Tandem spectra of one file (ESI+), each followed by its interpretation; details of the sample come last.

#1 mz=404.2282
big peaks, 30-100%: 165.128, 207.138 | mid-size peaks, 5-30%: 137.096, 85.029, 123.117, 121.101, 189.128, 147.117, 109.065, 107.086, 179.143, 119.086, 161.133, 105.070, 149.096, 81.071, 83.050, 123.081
Likely formula C19H30O8 ([M+NH4]+, ion C19H34NO8+). CE 27.5.
Possible structures for C19H30O8 [M+NH4]+ (probability): CC(=O)CCC1=C(C)C(=O)C(OC2OC(CO)C(O)C(O)C2O)CC1(C)C: 7% | CC(=O)C=CC12OC1(C)CC(OC1OC(CO)C(O)C(O)C1O)CC2(C)C: 3% | something else: 90%

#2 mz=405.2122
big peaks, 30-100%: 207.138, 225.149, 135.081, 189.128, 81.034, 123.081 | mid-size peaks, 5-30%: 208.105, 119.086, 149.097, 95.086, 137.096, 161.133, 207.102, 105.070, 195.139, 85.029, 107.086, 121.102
Likely formula C19H32O9 ([M+H]+, ion C19H33O9+). CE 27.5.

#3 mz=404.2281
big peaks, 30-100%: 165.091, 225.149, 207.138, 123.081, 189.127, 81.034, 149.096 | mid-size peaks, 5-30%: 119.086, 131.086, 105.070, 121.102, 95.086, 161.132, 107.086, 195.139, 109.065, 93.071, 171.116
Likely formula C19H30O8 ([M+NH4]+, ion C19H34NO8+). CE 27.5.

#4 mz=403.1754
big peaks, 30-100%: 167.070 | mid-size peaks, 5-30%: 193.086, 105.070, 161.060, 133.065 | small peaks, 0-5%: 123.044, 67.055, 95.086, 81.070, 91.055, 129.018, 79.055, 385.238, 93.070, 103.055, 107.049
Composition C22H27O7+; not identified further. CE 27.5.
Possible structures for C22H28O8 [M+H-H2O]+ (probability): COc1cc(CC(CO)Oc2c(OC)cc(C=CCO)cc2OC)cc(OC)c1O: 18% | something else: 82%

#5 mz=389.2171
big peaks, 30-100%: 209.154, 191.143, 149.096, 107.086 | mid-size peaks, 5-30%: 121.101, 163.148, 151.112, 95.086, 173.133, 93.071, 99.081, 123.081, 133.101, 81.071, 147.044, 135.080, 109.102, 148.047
Likely formula C19H32O8 ([M+H]+, ion C19H33O8+). CE 27.5.

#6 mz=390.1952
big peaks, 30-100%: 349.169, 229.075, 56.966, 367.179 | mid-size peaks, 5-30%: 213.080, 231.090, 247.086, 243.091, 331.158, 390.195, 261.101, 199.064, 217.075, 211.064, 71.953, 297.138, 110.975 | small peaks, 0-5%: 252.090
No confident match or formula. CE 27.5.

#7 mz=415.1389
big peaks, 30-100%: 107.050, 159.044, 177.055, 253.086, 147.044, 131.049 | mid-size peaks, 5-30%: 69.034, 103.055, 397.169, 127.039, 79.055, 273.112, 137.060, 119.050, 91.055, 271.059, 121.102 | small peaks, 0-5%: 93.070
Composition C22H23O8+; not identified further. CE 27.5.

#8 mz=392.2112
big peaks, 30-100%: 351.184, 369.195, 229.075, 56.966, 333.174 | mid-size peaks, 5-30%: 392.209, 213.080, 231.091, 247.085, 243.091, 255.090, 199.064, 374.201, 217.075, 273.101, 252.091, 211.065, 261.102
Not annotated. CE 27.5.

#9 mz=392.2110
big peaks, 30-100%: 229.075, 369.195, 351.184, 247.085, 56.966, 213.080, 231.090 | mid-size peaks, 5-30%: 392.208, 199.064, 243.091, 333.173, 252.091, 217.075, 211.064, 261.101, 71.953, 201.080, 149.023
Unknown. CE 27.5.

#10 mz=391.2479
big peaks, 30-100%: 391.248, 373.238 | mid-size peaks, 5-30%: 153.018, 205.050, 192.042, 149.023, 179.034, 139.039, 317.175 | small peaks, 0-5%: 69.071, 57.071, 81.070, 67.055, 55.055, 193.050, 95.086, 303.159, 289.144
Composition C23H35O5+; not identified further. CE 27.5.

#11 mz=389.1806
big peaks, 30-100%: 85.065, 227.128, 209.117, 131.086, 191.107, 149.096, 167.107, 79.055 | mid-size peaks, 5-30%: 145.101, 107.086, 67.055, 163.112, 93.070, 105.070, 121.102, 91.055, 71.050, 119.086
Likely formula C18H28O9 ([M+H]+, ion C18H29O9+). CE 27.5.
Possible structures for C18H28O9 [M+H]+ (probability): 12:4+3O fatty acyl hexoside, O=C(O)CC1CCC(=O)C1CC=CCCOC1OC(CO)C(O)C(O)C1O: 9% | CC=CC(CC1C(=O)CCC1CC(=O)O)OC1OC(CO)C(O)C(O)C1O: 5% | O=C(O)CC1CCC(=O)C1CC=CCCOC1(O)C(CO)OCC(O)C1O: 3% | something else: 83%

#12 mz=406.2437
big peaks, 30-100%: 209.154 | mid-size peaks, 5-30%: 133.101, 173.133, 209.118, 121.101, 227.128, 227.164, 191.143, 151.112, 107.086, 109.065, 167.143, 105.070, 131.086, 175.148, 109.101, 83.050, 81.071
Likely formula C19H32O8 ([M+NH4]+, ion C19H36NO8+). CE 27.5.

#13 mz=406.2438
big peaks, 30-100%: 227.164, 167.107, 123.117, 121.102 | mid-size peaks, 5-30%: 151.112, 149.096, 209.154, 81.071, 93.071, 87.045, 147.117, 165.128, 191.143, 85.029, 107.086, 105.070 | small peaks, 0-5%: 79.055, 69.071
Likely formula C19H32O8 ([M+NH4]+, ion C19H36NO8+). CE 27.5.

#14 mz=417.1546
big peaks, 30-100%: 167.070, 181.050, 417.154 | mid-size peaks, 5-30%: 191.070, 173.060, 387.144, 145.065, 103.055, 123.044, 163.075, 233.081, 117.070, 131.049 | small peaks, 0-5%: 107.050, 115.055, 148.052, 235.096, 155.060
Composition C22H25O8+; not identified further. CE 27.5.

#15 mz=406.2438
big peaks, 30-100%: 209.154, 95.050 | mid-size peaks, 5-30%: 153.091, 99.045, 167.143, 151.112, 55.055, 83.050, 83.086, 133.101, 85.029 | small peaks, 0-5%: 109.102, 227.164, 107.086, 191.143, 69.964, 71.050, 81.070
Likely formula C19H32O8 ([M+NH4]+, ion C19H36NO8+). CE 27.5.

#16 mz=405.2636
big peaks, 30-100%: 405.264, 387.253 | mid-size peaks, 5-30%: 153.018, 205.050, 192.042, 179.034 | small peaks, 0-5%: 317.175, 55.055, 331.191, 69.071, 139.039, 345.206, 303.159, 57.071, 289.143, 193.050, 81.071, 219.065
Likely formula C24H36O5 ([M+H]+, ion C24H37O5+). CE 27.5.
Possible structures for C24H36O5 [M+H]+ (probability): O=c1cc(CCCCCCCCCCCCCCCO)oc2cc(O)cc(O)c12 (in silico): 12% | something else: 88%

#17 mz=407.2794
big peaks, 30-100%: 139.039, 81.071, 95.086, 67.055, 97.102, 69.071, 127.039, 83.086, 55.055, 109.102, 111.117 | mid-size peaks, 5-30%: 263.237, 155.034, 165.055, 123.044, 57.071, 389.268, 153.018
Composition C24H39O5+; not identified further. CE 27.5.

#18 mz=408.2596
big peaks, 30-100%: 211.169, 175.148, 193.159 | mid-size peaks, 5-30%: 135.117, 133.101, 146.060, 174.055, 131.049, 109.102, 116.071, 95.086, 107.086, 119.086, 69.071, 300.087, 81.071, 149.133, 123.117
Composition C19H38NO8+; not identified further. CE 27.5.

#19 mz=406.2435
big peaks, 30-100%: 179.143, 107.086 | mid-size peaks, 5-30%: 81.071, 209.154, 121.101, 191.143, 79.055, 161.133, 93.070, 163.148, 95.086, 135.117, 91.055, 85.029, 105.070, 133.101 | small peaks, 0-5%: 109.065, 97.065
Likely formula C19H32O8 ([M+NH4]+, ion C19H36NO8+). CE 27.5.

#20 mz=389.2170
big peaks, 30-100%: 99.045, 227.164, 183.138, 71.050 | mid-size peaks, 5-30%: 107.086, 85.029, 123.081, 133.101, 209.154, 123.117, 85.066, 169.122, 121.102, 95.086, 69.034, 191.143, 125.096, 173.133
Likely formula C19H32O8 ([M+H]+, ion C19H33O8+). CE 27.5.

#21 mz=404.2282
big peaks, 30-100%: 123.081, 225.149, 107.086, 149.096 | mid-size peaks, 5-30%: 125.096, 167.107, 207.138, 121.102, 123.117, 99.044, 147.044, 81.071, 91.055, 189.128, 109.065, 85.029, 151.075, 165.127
Likely formula C19H30O8 ([M+NH4]+, ion C19H34NO8+). CE 27.5.

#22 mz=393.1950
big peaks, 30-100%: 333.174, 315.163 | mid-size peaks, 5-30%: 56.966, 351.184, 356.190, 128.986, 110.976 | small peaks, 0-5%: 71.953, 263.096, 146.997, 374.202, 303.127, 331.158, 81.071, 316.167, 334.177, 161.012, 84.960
No annotation. CE 27.5.

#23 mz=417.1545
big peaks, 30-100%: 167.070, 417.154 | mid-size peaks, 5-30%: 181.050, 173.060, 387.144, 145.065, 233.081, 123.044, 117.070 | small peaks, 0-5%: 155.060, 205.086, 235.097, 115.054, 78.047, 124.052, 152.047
Composition C22H25O8+; not identified further. CE 27.5.
Possible structures for C22H26O9 [M+H-H2O]+ (probability): Ciwujiatone, COc1cc(C(=O)C2COC(c3cc(OC)c(O)c(OC)c3)C2CO)cc(OC)c1O: 34% | something else: 66%

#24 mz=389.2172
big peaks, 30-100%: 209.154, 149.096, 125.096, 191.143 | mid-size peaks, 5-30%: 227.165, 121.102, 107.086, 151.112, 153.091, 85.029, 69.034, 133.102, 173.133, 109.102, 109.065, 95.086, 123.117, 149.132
Likely formula C19H32O8 ([M+H]+, ion C19H33O8+). CE 27.5.

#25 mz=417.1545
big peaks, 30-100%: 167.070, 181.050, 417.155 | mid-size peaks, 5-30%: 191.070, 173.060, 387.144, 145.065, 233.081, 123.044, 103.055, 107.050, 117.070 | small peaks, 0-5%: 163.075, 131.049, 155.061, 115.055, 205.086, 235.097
Composition C22H25O8+; not identified further. CE 27.5.

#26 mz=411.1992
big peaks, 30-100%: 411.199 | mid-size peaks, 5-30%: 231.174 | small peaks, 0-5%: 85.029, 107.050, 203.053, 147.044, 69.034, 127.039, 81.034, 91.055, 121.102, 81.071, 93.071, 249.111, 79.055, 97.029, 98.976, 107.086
Likely formula C19H32O8 ([M+Na]+, ion C19H32NaO8+). CE 27.5.

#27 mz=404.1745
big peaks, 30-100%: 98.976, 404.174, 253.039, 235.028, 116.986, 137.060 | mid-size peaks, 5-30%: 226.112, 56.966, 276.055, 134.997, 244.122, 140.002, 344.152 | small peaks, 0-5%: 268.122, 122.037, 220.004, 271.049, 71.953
Unassigned. CE 27.5.

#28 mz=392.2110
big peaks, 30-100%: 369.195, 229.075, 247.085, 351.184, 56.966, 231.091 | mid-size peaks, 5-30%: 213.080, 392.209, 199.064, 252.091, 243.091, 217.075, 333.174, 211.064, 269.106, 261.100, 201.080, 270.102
Not annotated. CE 27.5.

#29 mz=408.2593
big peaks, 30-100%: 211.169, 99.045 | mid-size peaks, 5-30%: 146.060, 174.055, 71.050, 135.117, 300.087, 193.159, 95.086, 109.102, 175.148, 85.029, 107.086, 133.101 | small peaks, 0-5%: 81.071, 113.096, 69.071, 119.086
Composition C19H38NO8+; not identified further. CE 27.5.

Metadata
Organism listed for the study: Salix chienii
Mass spectrometer: Q Exactive
Title: Reference metabolome of Salix chienii, several tissues, redundant spectra removed
